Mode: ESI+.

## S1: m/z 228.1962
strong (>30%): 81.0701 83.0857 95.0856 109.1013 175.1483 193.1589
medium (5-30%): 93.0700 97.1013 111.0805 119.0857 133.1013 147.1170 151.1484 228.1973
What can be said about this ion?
Fragments: 175.1483 C13H19+, 109.1013 C8H13+, 95.0856 C7H11+. Composition C13H26NO2+; not identified further. Estimated probability 1.00. RT = 8.3 min

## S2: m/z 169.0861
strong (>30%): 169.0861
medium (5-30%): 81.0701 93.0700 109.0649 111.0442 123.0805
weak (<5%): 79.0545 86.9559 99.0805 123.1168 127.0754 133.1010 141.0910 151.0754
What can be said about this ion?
Likely formula C9H12O3 ([M+H]+, ion C9H13O3+). Estimated probability 0.80. RT = 6.6 min.
Ranked candidates for C9H12O3 [M+H]+: 21% 3-methyl-2-(3-oxobutyl)-2H-furan-5-one, CC(=O)CCC1OC(=O)C=C1C; 14% 3,5-dimethyl-5-(2-oxopropyl)furan-2-one, CC(=O)CC1(C)C=C(C)C(=O)O1; 5% CC(=O)CCC1=C(C)COC1=O (in silico); 60% not listed

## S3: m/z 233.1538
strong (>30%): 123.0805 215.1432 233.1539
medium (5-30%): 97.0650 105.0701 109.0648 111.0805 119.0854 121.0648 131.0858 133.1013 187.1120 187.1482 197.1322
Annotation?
Peaks explained: 215.1432 C15H19O+, 197.1322 C15H17+, 187.1482 C14H19+, 187.1120 C13H15O+, 109.0648 C7H9O+, 105.0701 C8H9+. Composition C15H21O2+; not identified further. Estimated probability 1.00. RT = 7.5 min.
Ranked candidates for C15H20O2 [M+H]+: 10% C=C1C(=O)OC2CC3(C)CCCC(=C)C3CC12; 90% not listed

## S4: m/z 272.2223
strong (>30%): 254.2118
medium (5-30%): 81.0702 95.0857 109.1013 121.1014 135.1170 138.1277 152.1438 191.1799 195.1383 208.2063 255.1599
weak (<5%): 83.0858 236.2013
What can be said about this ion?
Main product ions: 254.2118 C15H28NO2+, 208.2063 C14H26N+, 109.1013 C8H13+. Likely formula C15H29NO3 ([M+H]+, ion C15H30NO3+). Estimated probability 0.97. RT = 8.8 min.
Ranked candidates for C15H29NO3 [M+H]+: 16% 15-amino-15-oxopentadecanoic acid, NC(=O)CCCCCCCCCCCCCC(=O)O (in silico); 84% not listed

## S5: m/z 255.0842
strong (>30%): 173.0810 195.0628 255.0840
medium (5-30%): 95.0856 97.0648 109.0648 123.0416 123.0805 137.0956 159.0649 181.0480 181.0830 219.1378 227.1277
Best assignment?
Peaks explained: 195.0628 C8H12NaO4+, 181.0830 C8H14NaO3+, 181.0480 C7H10NaO4+, 173.0810 C8H13O4+, 159.0649 C7H11O4+, 97.0648 C6H9O+. Likely formula C10H16O6 ([M+Na]+, ion C10H16NaO6+). Estimated probability 0.98. RT = 6.3 min.
Ranked candidates for C10H16O6 [M+Na]+: 20% 1,3-diacetyloxypropan-2-yl propanoate, CCC(=O)OC(COC(C)=O)COC(C)=O; 9% Glycerol 1-propanoate diacetate, CCC(=O)OCC(COC(C)=O)OC(C)=O; 71% not listed

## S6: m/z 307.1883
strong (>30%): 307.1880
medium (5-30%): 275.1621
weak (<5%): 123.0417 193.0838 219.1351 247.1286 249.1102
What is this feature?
Peaks explained: 275.1621 C15H24NaO3+, 249.1102 C12H18NaO4+, 219.1351 C12H20NaO2+, 193.0838 C9H14NaO3+. Likely formula C16H28O4 ([M+Na]+, ion C16H28NaO4+). Estimated probability 0.96. RT = 7.9 min

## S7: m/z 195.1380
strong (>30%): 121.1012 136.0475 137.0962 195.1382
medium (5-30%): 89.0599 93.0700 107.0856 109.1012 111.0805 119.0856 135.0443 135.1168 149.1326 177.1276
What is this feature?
Fragment formulas: 177.1276 C12H17O+, 149.1326 C11H17+, 137.0962 C9H13O+, 121.1012 C9H13+. Composition C12H19O2+; not identified further. Estimated probability 1.00. RT = 6.8 min.
Ranked candidates for C12H18O2 [M+H]+: 11% 3,4,4-trimethyl-5-(2-oxopropyl)cyclohex-2-en-1-one, CC(=O)CC1CC(=O)C=C(C)C1(C)C; 7% 7,7-dimethyl-1-(2-oxopropyl)bicyclo[2.2.1]heptan-2-one, CC(=O)CC12CCC(CC1=O)C2(C)C; 82% not listed

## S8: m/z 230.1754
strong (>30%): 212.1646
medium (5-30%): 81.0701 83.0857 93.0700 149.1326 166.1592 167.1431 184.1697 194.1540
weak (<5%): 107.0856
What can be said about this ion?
Fragments: 212.1646 C12H22NO2+, 166.1592 C11H20N+. Likely formula C12H23NO3 ([M+H]+, ion C12H24NO3+). Estimated probability 0.98. RT = 6.6 min.
Ranked candidates for C12H23NO3 [M+H]+: 21% 12-amino-12-oxododecanoic acid, NC(=O)CCCCCCCCCCC(=O)O (in silico); 79% not listed

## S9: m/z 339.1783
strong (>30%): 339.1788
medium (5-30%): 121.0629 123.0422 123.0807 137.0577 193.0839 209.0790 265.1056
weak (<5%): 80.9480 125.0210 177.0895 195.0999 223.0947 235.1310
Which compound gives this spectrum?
Main product ions: 265.1056 C12H18NaO5+, 223.0947 C10H16NaO4+, 209.0790 C9H14NaO4+, 193.0839 C9H14NaO3+, 137.0577 C6H10NaO2+, 121.0629 C6H10NaO+. Likely formula C16H28O6 ([M+Na]+, ion C16H28NaO6+). Estimated probability 0.91. RT = 8.5 min

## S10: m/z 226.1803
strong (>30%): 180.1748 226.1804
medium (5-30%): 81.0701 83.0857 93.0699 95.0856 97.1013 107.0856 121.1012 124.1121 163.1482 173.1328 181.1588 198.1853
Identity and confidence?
Fragments: 180.1748 C12H22N+, 163.1482 C12H19+. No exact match. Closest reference: Brassylic acid, O=C(O)CCCCCCCCCCCC(=O)O ([M+H-H2O]+ 227.1642), shifted by -0.9840 (+HN -O). Ion formula C13H24NO2+. The scaffold is a hypothesis. RT = 7.4 min

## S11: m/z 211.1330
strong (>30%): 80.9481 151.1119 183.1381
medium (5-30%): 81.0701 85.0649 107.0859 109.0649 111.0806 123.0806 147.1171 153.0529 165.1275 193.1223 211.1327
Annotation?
Main product ions: 193.1223 C12H17O2+, 183.1381 C11H19O2+, 151.1119 C10H15O+, 147.1171 C11H15+, 85.0649 C5H9O+, 81.0701 C6H9+. Composition C12H19O3+; not identified further. Estimated probability 1.00. RT = 6.9 min

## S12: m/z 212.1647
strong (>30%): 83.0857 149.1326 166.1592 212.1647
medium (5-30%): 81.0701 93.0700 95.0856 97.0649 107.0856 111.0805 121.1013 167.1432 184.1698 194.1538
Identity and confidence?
Composition C12H22NO2+; not identified further. Estimated probability 1.00. May be an in-source fragment of S8. RT = 6.6 min

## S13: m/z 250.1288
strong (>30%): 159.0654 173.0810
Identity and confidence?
Fragment formulas: 173.0810 C8H13O4+, 159.0654 C7H11O4+. Likely formula C10H16O6 ([M+NH4]+, ion C10H20NO6+). Estimated probability 0.97. RT = 6.3 min.
Ranked candidates for C10H16O6 [M+NH4]+: 8% 1,3-diacetyloxypropan-2-yl propanoate, CCC(=O)OC(COC(C)=O)COC(C)=O; 7% Glycerol 1-propanoate diacetate, CCC(=O)OCC(COC(C)=O)OC(C)=O; 85% not listed

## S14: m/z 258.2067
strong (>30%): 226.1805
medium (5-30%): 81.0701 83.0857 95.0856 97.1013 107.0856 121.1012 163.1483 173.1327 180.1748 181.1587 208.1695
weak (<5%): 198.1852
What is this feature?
Composition C14H28NO3+; not identified further. Class: Fatty Acyls. Estimated probability 1.00. RT = 9.1 min

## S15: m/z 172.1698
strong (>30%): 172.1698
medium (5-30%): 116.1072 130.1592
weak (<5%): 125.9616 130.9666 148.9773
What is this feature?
Main product ions: 130.1592 C8H20N+, 116.1072 C6H14NO+. Likely formula C10H21NO ([M+H]+, ion C10H22NO+). Estimated probability 0.97. RT = 8.4 min.
Ranked candidates for C10H21NO [M+H]+: 17% N,N-Dibutylacetamide, CCCCN(CCCC)C(C)=O; 83% not listed

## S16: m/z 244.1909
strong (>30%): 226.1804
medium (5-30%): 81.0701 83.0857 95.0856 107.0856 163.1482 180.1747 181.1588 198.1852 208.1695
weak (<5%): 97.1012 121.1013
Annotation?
Fragment formulas: 226.1804 C13H24NO2+, 180.1747 C12H22N+, 163.1482 C12H19+. Likely formula C13H25NO3 ([M+H]+, ion C13H26NO3+). Estimated probability 0.99. RT = 7.4 min.
Ranked candidates for C13H25NO3 [M+H]+: 21% 13-amino-13-oxotridecanoic acid, NC(=O)CCCCCCCCCCCC(=O)O (in silico); 79% not listed

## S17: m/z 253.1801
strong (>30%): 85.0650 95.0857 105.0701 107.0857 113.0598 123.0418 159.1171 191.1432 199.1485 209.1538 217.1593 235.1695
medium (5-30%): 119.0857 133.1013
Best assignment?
Fragments: 107.0857 C8H11+, 85.0650 C5H9O+. Likely formula C15H24O3 ([M+H]+, ion C15H25O3+). Estimated probability 0.86. RT = 8.1 min

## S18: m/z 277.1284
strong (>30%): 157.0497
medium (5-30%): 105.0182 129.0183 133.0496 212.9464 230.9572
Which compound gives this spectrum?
Peaks explained: 157.0497 C7H9O4+, 133.0496 C5H9O4+, 129.0183 C5H5O4+, 105.0182 C3H5O4+. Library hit: Triethyl citrate; C12H20O7; [M+H]+; O(CC)C(=O)CC(O)(CC(=O)OCC)C(=O)OCC. RT = 6.9 min

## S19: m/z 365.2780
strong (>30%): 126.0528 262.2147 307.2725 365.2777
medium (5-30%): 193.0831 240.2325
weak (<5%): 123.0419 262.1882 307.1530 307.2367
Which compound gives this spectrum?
[M+Na]+ of C19H38N2O3: Lauramidopropyl betaine, CCCCCCCCCCCC(=O)NCCC[N+](C)(C)CC(=O)[O-], or an isomer much like it. Estimated probability 0.93. RT = 8.6 min.
Ranked candidates for C19H38N2O3 [M+Na]+: 93% Lauramidopropyl betaine, CCCCCCCCCCCC(=O)NCCC[N+](C)(C)CC(=O)[O-]; 7% not listed

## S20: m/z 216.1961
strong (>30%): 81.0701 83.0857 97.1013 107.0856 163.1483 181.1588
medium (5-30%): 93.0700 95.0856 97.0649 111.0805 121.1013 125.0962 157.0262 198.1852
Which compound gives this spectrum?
Main product ions: 181.1588 C12H21O+, 163.1483 C12H19+, 83.0857 C6H11+. Composition C12H26NO2+; not identified further. Estimated probability 1.00. RT = 6.8 min

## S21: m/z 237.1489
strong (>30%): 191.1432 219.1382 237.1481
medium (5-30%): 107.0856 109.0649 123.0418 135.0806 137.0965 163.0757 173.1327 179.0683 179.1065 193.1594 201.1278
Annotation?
Main product ions: 219.1382 C14H19O2+, 191.1432 C13H19O+, 179.1065 C11H15O2+. Likely formula C14H20O3 ([M+H]+, ion C14H21O3+). Estimated probability 0.97. RT = 8.7 min

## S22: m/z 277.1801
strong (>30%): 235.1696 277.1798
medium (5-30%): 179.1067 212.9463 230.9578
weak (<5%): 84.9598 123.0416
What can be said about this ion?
Peaks explained: 235.1696 C15H23O2+, 179.1067 C11H15O2+. Composition C17H25O3+; not identified further. Estimated probability 0.99. RT = 9.1 min

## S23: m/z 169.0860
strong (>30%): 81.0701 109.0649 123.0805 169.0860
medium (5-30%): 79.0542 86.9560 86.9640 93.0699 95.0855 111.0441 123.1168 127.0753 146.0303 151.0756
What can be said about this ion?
Peaks explained: 109.0649 C7H9O+, 81.0701 C6H9+. Likely formula C9H12O3 ([M+H]+, ion C9H13O3+). Estimated probability 0.79. RT = 7.2 min.
Ranked candidates for C9H12O3 [M+H]+: 13% 3-methyl-2-(3-oxobutyl)-2H-furan-5-one, CC(=O)CCC1OC(=O)C=C1C; 5% 3,5-dimethyl-5-(2-oxopropyl)furan-2-one, CC(=O)CC1(C)C=C(C)C(=O)O1; 4% CC(=O)CCC1=C(C)COC1=O (in silico); 78% not listed

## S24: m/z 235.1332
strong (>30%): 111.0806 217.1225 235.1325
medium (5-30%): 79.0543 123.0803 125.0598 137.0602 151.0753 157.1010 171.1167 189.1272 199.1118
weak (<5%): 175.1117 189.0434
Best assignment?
Assigned ions: 217.1225 C14H17O2+, 171.1167 C13H15+, 125.0598 C7H9O2+, 111.0806 C7H11O+. Composition C14H19O3+; not identified further. Estimated probability 1.00. RT = 6.2 min

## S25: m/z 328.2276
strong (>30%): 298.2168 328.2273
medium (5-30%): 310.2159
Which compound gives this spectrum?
Main product ions: 310.2159 C21H28NO+, 298.2168 C20H28NO+. Composition C21H30NO2+; not identified further. Estimated probability 1.00. RT = 6.0 min

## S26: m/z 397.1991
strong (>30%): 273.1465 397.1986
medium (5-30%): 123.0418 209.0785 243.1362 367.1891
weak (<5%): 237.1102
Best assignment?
Fragments: 367.1891 C21H28NaO4+, 273.1465 C15H22NaO3+, 243.1362 C14H20NaO2+, 209.0785 C9H14NaO4+. Likely formula C22H30O5 ([M+Na]+, ion C22H30NaO5+). Estimated probability 0.93. RT = 8.2 min

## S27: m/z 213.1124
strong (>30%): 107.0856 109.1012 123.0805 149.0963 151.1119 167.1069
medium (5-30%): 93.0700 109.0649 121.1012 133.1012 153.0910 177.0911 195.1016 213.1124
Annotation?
Fragments: 167.1069 C10H15O2+, 149.0963 C10H13O+, 107.0856 C8H11+. Composition C11H17O4+; not identified further. Estimated probability 1.00. RT = 6.5 min

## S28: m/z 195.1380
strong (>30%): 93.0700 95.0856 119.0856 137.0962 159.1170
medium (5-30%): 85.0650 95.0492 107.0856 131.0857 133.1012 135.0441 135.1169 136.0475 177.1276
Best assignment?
Fragment formulas: 137.0962 C9H13O+, 119.0856 C9H11+. Composition C12H19O2+; not identified further. Estimated probability 1.00. RT = 7.3 min

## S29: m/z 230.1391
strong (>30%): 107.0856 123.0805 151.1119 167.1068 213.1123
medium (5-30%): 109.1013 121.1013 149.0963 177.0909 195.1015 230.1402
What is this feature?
Fragment formulas: 213.1123 C11H17O4+, 167.1068 C10H15O2+, 151.1119 C10H15O+, 107.0856 C8H11+. Composition C11H20NO4+; not identified further. Estimated probability 1.00. RT = 6.5 min

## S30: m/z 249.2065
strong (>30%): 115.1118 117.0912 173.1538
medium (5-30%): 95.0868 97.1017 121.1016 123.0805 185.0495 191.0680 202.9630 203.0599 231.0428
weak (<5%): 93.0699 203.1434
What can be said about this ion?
Fragment formulas: 173.1538 C10H21O2+, 115.1118 C7H15O+. Likely formula C13H28O4 ([M+H]+, ion C13H29O4+). Estimated probability 0.96. RT = 8.1 min.
Ranked candidates for C13H28O4 [M+H]+: 30% Tri(propylene glycol) butyl ether, CCCCOCC(C)OCC(C)OCC(C)O; 8% 2-[2-(2-butoxypropoxy)propoxy]propan-1-ol, CCCCOC(C)COC(C)COC(C)CO; 4% 1-[1-(2-butoxypropoxy)propan-2-yloxy]propan-2-ol, CCCCOC(C)COCC(C)OCC(C)O; 58% not listed

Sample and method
Source given for the study: Coral
Instrument: Q Exactive
Project: Coral Organelles
Keywords: Coral, non-targted metabolomics
Accession: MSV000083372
